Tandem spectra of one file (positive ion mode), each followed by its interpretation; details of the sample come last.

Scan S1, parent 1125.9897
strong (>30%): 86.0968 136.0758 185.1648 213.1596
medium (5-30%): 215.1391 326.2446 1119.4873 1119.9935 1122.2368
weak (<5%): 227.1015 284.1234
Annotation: Unknown. It comes off at 495 s.

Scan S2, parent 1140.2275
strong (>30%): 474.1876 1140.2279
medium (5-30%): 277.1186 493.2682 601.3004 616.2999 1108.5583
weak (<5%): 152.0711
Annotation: Unknown. It comes off at 565 s.

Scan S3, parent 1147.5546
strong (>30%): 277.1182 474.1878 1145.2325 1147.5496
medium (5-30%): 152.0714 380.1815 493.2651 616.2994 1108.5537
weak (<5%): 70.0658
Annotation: Unknown. It comes off at 567 s.

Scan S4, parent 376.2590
strong (>30%): 376.2590 [C21H34N3O3+ (precursor)]
medium (5-30%): 209.1286 [C11H17N2O2+] 292.2018 [C16H26N3O2+ (loss of C5H8O)]
weak (<5%): 126.0545
Annotation: Ion C21H34N3O3+, likely [M+H]+ of C21H33N3O3; structure open. It comes off at 606 s.
Ranked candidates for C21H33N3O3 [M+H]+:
- CC(C)(C)C(=O)Nc1cc(NC(=O)C(C)(C)C)cc(NC(=O)C(C)(C)C)c1 44%
- CC(C)CC(=O)N1CCC(Oc2nc(C(C)C)nc3c2CCOCC3)CC1 10%
- N-[3,5-bis(2-methylbutanoylamino)phenyl]-2-methylbutanamide, CCC(C)C(=O)Nc1cc(NC(=O)C(C)CC)cc(NC(=O)C(C)CC)c1 4%
- something else 42%

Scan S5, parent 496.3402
strong (>30%): 104.1073 [C5H14NO+] 184.0735 [C5H15NO4P+] 496.3387 [C24H51NO7P+ (precursor)]
medium (5-30%): 86.0969 [C5H12N+] 125.0000 [C2H6O4P+]
weak (<5%): 313.2741
Annotation: Lipid: LPC 16:0 (C24H50NO7P, [M+H]+). It comes off at 753 s.

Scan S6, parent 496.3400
strong (>30%): 104.1074 [C5H14NO+] 184.0735 [C5H15NO4P+] 496.3388 [C24H51NO7P+ (precursor)]
medium (5-30%): 86.0969 [C5H12N+] 124.9999 [C2H6O4P+]
weak (<5%): 236.1501 313.2738
Annotation: lysophosphatidylcholine; LPC 16:0; C24H50NO7P; [M+H]+. It comes off at 755 s.

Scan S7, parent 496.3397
strong (>30%): 104.1073 [C5H14NO+] 184.0734 [C5H15NO4P+] 496.3391 [C24H51NO7P+ (precursor)]
medium (5-30%): 86.0967 [C5H12N+] 124.9999 [C2H6O4P+] 166.0628 [C5H13NO3P+] 185.0765
weak (<5%): 236.1493 313.2738
Annotation: LPC 16:0, C24H50NO7P, [M+H]+; lysophosphatidylcholine by its class-specific fragments. It comes off at 768 s.

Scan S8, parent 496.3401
strong (>30%): 104.1074 [C5H14NO+] 184.0734 [C5H15NO4P+] 496.3387 [C24H51NO7P+ (precursor)]
medium (5-30%): 86.0969 [C5H12N+] 125.0001 [C2H6O4P+] 166.0628 [C5H13NO3P+] 185.0765
weak (<5%): 236.1496 313.2735 478.3289
Annotation: Lipid: LPC 16:0 (C24H50NO7P, [M+H]+). It comes off at 770 s.

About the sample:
Sample origin: Orbicella faveolata
Instrument: impact II
Preparation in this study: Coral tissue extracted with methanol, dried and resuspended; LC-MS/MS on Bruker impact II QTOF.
Treatment: epoxy
Setting: ECA
Time: Summer
Material: coral tissue extract
Title: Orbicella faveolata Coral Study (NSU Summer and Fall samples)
